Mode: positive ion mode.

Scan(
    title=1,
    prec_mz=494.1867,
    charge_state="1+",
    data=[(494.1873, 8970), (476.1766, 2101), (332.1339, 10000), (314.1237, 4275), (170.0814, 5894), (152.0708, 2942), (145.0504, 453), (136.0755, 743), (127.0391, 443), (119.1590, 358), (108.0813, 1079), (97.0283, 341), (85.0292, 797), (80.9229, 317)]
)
The ion is C20H32NO13+. Likely class: Pyridines and derivatives. RT = 1.8 min.
Annotated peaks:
- 494.1873 C20H32NO13+ precursor
- 476.1766 C20H30NO12+ (H2O lost)
- 332.1339 C14H22NO8+
- 314.1237 C14H20NO7+
- 170.0814 C8H12NO3+
- 152.0708 C8H10NO2+
- 145.0504 C6H9O4+
- 136.0755 C8H10NO+
- 127.0391 C6H7O3+
- 108.0813 C7H10N+
- 85.0292 C4H5O2+

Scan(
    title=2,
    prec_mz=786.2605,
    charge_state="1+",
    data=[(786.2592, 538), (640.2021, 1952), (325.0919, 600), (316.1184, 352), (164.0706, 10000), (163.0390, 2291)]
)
C38H44NO17+; most likely C38H43NO17 as [M+H]+. No structure assigned. RT = 1.9 min.
Annotated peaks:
- 786.2592 C38H44NO17+ precursor
- 325.0919 C15H17O8+
- 164.0706 C9H10NO2+
- 163.0390 C9H7O3+

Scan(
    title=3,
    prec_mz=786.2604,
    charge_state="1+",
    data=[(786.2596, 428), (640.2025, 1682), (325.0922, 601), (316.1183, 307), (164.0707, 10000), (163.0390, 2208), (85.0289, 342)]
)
C38H44NO17+; most likely C38H43NO17 as [M+H]+. No structure assigned. Likely class: Cinnamic acids and derivatives. RT = 2.0 min.
Annotated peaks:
- 786.2596 C38H44NO17+ precursor
- 640.2025 C32H34NO13+
- 325.0922 C15H17O8+
- 164.0707 C9H10NO2+
- 163.0390 C9H7O3+

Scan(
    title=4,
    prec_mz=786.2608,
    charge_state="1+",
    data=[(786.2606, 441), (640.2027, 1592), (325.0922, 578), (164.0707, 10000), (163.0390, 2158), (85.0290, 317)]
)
C38H44NO17+; most likely C38H43NO17 as [M+H]+. No structure assigned. RT = 2.0 min.
Annotated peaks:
- 786.2606 C38H44NO17+ precursor
- 640.2027 C32H34NO13+
- 325.0922 C15H17O8+
- 164.0707 C9H10NO2+
- 163.0390 C9H7O3+

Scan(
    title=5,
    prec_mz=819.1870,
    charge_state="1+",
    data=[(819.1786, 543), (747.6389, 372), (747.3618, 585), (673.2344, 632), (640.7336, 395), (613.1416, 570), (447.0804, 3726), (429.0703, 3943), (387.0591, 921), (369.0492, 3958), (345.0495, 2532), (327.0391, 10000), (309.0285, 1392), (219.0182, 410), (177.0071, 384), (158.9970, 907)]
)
Unassigned. RT = 2.0 min

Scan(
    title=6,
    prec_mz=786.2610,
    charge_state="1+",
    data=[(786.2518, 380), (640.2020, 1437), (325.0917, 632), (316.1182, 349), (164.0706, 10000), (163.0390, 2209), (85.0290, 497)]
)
C38H44NO17+; most likely C38H43NO17 as [M+H]+. No structure assigned. RT = 2.0 min.
Annotated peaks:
- 325.0917 C15H17O8+
- 164.0706 C9H10NO2+
- 163.0390 C9H7O3+
- 85.0290 C4H5O2+

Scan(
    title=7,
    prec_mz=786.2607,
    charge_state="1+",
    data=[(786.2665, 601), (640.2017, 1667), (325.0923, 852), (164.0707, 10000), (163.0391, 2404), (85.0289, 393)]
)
C38H44NO17+; most likely C38H43NO17 as [M+H]+. No structure assigned. RT = 2.0 min.
Annotated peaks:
- 786.2665 C38H44NO17+ precursor
- 640.2017 C29H36O16+•
- 325.0923 C15H17O8+
- 164.0707 C9H10NO2+
- 163.0391 C9H7O3+

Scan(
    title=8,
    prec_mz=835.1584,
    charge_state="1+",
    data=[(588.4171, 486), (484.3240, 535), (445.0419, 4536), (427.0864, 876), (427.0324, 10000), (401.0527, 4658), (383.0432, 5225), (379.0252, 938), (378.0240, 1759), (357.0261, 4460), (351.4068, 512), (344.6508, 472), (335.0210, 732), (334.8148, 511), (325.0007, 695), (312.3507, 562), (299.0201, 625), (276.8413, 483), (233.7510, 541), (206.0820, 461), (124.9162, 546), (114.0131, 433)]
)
No annotation. RT = 2.1 min

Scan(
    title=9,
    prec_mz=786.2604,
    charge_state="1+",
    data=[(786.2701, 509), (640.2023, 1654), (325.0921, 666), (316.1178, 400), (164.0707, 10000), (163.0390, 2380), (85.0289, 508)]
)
C38H44NO17+; most likely C38H43NO17 as [M+H]+. No structure assigned. RT = 2.1 min.
Annotated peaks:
- 786.2701 C38H44NO17+ precursor
- 325.0921 C15H17O8+
- 316.1178 C17H18NO5+
- 164.0707 C9H10NO2+
- 163.0390 C9H7O3+
- 85.0289 C4H5O2+

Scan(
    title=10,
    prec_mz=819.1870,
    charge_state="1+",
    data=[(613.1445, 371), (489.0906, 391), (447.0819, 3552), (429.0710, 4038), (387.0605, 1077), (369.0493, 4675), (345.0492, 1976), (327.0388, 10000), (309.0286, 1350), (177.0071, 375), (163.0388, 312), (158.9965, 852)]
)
Unknown. RT = 2.1 min

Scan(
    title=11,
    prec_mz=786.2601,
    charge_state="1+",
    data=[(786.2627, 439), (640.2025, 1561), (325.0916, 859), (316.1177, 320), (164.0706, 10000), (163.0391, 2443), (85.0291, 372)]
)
C38H44NO17+; most likely C38H43NO17 as [M+H]+. No structure assigned. RT = 2.1 min.
Annotated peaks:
- 786.2627 C38H44NO17+ precursor
- 640.2025 C32H34NO13+
- 325.0916 C15H17O8+
- 164.0706 C9H10NO2+
- 163.0391 C9H7O3+

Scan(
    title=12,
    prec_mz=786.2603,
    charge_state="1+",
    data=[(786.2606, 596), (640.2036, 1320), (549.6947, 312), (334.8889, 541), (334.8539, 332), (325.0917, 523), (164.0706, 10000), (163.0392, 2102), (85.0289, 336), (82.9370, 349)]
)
C38H44NO17+; most likely C38H43NO17 as [M+H]+. No structure assigned. Likely class: Cinnamic acids and derivatives. RT = 2.1 min.
Annotated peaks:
- 786.2606 C38H44NO17+ precursor
- 640.2036 C32H34NO13+
- 325.0917 C15H17O8+
- 164.0706 C9H10NO2+
- 163.0392 C9H7O3+

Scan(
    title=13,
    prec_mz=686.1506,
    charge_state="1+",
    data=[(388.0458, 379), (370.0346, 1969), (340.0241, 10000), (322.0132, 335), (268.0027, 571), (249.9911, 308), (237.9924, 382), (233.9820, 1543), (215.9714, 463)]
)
Unassigned. RT = 2.3 min

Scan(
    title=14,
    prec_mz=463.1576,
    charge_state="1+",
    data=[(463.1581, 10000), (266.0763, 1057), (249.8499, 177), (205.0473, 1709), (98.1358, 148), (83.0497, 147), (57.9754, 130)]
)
The ion is C21H28NaO10+. RT = 2.9 min.
Annotated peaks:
- 463.1581 C21H28NaO10+ precursor
- 266.0763 C11H15NaO6+•
- 205.0473 C9H10NaO4+
- 83.0497 C5H7O+

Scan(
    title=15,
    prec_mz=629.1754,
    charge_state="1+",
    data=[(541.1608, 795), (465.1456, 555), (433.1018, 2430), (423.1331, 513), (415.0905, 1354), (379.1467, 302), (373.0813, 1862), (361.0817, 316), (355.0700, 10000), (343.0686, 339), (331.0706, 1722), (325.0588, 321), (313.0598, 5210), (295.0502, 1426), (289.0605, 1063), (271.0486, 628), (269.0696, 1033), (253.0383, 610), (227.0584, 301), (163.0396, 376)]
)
Unassigned. RT = 2.9 min

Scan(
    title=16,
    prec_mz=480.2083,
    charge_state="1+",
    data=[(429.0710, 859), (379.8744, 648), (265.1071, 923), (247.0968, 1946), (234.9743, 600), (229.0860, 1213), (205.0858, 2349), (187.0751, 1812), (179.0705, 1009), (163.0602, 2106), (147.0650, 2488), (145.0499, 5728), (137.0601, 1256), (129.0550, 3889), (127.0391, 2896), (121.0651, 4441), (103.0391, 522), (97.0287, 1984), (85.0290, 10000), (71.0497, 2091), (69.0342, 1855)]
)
C20H34NO12+; most likely C20H30O12 as [M+NH4]+. No structure assigned. RT = 3.0 min.
Annotated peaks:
- 247.0968 C14H15O4+
- 229.0860 C14H13O3+
- 205.0858 C12H13O3+
- 187.0751 C12H11O2+
- 179.0705 C10H11O3+
- 163.0602 C6H11O5+
- 147.0650 C6H11O4+
- 145.0499 C6H9O4+
- 137.0601 C8H9O2+
- 129.0550 C6H9O3+
- 127.0391 C6H7O3+
- 121.0651 C8H9O+
- 103.0391 C4H7O3+
- 97.0287 C5H5O2+
- 85.0290 C4H5O2+
- 71.0497 C4H7O+
- 69.0342 C4H5O+

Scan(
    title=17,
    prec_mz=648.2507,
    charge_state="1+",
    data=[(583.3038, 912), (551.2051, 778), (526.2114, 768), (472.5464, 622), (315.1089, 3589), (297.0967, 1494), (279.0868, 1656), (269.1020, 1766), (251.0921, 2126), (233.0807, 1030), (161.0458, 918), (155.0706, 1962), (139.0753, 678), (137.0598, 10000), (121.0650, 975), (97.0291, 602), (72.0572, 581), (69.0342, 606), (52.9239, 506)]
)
C28H42NO16+; most likely C28H38O16 as [M+NH4]+. No structure assigned. RT = 3.0 min.
Annotated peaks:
- 315.1089 C14H19O8+
- 297.0967 C14H17O7+
- 279.0868 C14H15O6+
- 269.1020 C13H17O6+
- 251.0921 C13H15O5+
- 233.0807 C13H13O4+
- 161.0458 C6H9O5+
- 155.0706 C8H11O3+
- 139.0753 C8H11O2+
- 137.0598 C8H9O2+
- 121.0650 C8H9O+
- 97.0291 C5H5O2+
- 69.0342 C4H5O+

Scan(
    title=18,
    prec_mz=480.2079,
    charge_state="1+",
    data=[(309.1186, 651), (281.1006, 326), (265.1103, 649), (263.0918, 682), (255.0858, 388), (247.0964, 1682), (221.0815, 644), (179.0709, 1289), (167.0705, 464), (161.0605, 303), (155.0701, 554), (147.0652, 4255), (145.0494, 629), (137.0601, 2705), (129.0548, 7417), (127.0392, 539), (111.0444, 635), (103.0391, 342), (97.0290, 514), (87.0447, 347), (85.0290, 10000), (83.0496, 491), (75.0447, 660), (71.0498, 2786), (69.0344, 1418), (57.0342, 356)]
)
C20H34NO12+; most likely C20H30O12 as [M+NH4]+. No structure assigned. RT = 3.0 min.
Annotated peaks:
- 309.1186 C12H21O9+
- 263.0918 C14H15O5+
- 247.0964 C14H15O4+
- 221.0815 C12H13O4+
- 179.0709 C10H11O3+
- 167.0705 C9H11O3+
- 155.0701 C8H11O3+
- 147.0652 C6H11O4+
- 145.0494 C6H9O4+
- 137.0601 C8H9O2+
- 129.0548 C6H9O3+
- 127.0392 C6H7O3+
- 111.0444 C6H7O2+
- 97.0290 C5H5O2+
- 85.0290 C4H5O2+
- 83.0496 C5H7O+
- 75.0447 C3H7O2+
- 71.0498 C4H7O+
- 69.0344 C4H5O+
Chance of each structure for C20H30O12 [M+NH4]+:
- COc1ccc(OC2OC(COC3OC(C)C(O)C(O)C3O)C(O)C(O)C2O)cc1OC 0.11
- COc1ccc(OC2OC(CO)C(O)C(O)C2OC2OC(C)C(O)C(O)C2O)cc1OC (in silico) 0.07
- COc1ccc(OC2OC(COC3OC(C)C(O)C(O)C3O)C(O)C(O)C2O)c(OC)c1 (in silico) 0.03
- not listed 0.79

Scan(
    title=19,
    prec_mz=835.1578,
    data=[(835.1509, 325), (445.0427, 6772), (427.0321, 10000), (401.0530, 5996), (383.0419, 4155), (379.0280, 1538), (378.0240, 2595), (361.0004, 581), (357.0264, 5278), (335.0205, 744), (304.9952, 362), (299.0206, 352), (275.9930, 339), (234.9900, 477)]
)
Unknown. RT = 3.0 min

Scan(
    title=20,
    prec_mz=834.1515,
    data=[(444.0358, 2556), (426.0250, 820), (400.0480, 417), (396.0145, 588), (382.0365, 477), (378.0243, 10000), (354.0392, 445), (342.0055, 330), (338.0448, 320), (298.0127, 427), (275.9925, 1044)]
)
No confident match or formula. RT = 3.0 min

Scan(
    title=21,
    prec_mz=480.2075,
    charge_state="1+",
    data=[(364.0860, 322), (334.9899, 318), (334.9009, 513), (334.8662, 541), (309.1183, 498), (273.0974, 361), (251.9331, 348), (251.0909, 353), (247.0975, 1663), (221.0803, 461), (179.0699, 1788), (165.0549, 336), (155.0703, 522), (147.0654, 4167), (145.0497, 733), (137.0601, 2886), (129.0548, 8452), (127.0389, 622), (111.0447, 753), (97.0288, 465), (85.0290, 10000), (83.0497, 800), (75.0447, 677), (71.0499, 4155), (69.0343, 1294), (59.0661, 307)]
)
C20H34NO12+; most likely C20H30O12 as [M+NH4]+. No structure assigned. RT = 3.0 min.
Annotated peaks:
- 309.1183 C12H21O9+
- 247.0975 C14H15O4+
- 179.0699 C10H11O3+
- 155.0703 C8H11O3+
- 147.0654 C6H11O4+
- 145.0497 C6H9O4+
- 137.0601 C8H9O2+
- 129.0548 C6H9O3+
- 127.0389 C6H7O3+
- 111.0447 C6H7O2+
- 97.0288 C5H5O2+
- 85.0290 C4H5O2+
- 83.0497 C5H7O+
- 75.0447 C3H7O2+
- 71.0499 C4H7O+
- 69.0343 C4H5O+
Chance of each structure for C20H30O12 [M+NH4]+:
- COc1ccc(OC2OC(COC3OC(C)C(O)C(O)C3O)C(O)C(O)C2O)cc1OC 0.11
- COc1ccc(OC2OC(CO)C(O)C(O)C2OC2OC(C)C(O)C(O)C2O)cc1OC (in silico) 0.07
- COc1ccc(OC2OC(COC3OC(C)C(O)C(O)C3O)C(O)C(O)C2O)c(OC)c1 (in silico) 0.03
- not listed 0.79

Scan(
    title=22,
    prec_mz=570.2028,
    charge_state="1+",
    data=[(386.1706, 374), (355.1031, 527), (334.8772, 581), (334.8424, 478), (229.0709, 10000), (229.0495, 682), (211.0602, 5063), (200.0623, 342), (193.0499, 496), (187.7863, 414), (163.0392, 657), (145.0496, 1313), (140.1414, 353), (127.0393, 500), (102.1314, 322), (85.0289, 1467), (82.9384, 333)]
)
C22H36NO16+; most likely C22H32O16 as [M+NH4]+. No structure assigned. RT = 3.1 min.
Annotated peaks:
- 229.0709 C10H13O6+
- 229.0495 C13H9O4+
- 211.0602 C10H11O5+
- 193.0499 C10H9O4+
- 163.0392 C9H7O3+
- 145.0496 C6H9O4+
- 127.0393 C6H7O3+
- 85.0289 C4H5O2+

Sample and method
Sample origin: Forsythia
Acquired on: Orbitrap Fusion
Sample: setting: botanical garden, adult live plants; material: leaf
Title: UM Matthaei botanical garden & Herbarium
